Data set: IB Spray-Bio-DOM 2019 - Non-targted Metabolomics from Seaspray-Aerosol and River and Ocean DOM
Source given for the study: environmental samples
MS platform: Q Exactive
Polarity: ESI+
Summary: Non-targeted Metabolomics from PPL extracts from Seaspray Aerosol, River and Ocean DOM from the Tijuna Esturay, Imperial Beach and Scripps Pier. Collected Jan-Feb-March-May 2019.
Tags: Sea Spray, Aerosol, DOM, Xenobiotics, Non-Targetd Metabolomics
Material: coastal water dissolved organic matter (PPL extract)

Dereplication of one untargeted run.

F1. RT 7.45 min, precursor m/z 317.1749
- 105.0700 | 177 C8H9+
- 107.0856 | 200 C8H11+
- 119.0855 | 220 C9H11+
- 133.1012 | 200 C10H13+
- 135.0805 | 177 C9H11O+
- 145.1012 | 222 C11H13+
- 147.0804 | 177 C10H11O+
- 157.1013 | 225 C12H13+
- 169.1012 | 179 C13H13+
- 171.1169 | 260 C13H15+
- 187.1116 | 191 C13H15O+
- 197.1327 | 221 C15H17+
- 211.1478 | 191 C16H19+
- 239.1436 | 179 C17H19O+ (C2H6O3 lost)
- 253.1591 | 233 C18H21O+ (CH2O2 + H2O lost)
- 257.1174 | 185 C16H17O3+ (C3H8O lost)
- 257.1535 | 247 C17H21O2+ (C2H4O2 lost)
- 271.1697 | 444 C18H23O2+ (CH2O2 lost)
- 281.1537 | 197 C19H21O2+ (2 H2O lost)
- 299.1286 | 251
- 299.1647 | 576 C19H23O3+ (H2O lost)
- 317.1756 | 999 C19H25O4+ precursor
ID: Composition C19H25O4+; not identified further.

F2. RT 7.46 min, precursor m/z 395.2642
- 79.0545 | 100 C6H7+
- 81.0701 | 182 C6H9+
- 83.0857 | 168 C6H11+
- 89.0598 | 692 C4H9O2+
- 95.0855 | 111 C7H11+
- 97.1013 | 659 C7H13+
- 99.0441 | 127 C5H7O2+
- 107.0856 | 250 C8H11+
- 109.0649 | 119 C7H9O+
- 119.0856 | 115 C9H11+
- 125.0962 | 938 C8H13O+
- 133.0860 | 320 C6H13O3+
- 133.1011 | 108 C10H13+
- 157.1224 | 138 C9H17O2+
- 161.0965 | 108 C11H13O+
- 169.1225 | 999 C10H17O2+
- 171.1165 | 116 C13H15+
- 187.1330 | 142 C10H19O3+
- 299.1646 | 117
- 317.1389 | 112
- 331.1909 | 107
- 377.1996 | 114
ID: Ion C19H39O8+, likely [M+H]+ of C19H38O8; structure open.

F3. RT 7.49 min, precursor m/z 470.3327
- 81.0701 | 57 C6H9+
- 89.0598 | 373 C4H9O2+
- 93.0700 | 69 C7H9+
- 95.0856 | 55 C7H11+
- 97.0649 | 78 C6H9O+
- 99.0441 | 42 C5H7O2+
- 107.0856 | 88 C8H11+
- 109.1013 | 39
- 133.0860 | 197 C6H13O3+
- 135.1169 | 272 C10H15+
- 153.1275 | 276 C10H17O+
- 171.1381 | 59 C10H19O2+
- 177.1123 | 56 C8H17O4+
- 197.1537 | 999 C12H21O2+
- 215.1283 | 125 C11H19O4+
- 215.1641 | 183 C12H23O3+
- 259.1910 | 137
- 303.2166 | 63
- 347.2434 | 51
- 435.2954 | 190 C22H43O8+ (H2O + NH3 lost)
- 438.2639 | 51
- 453.3070 | 39
ID: Ion C22H48NO9+, likely [M+NH4]+ of C22H44O9; structure open.
Ranked candidates for C22H44O9 [M+NH4]+: 12% O=C(CCCCCCCCCO)OCCOCCOCCOCCOCCOCCO (in silico); 88% none of these
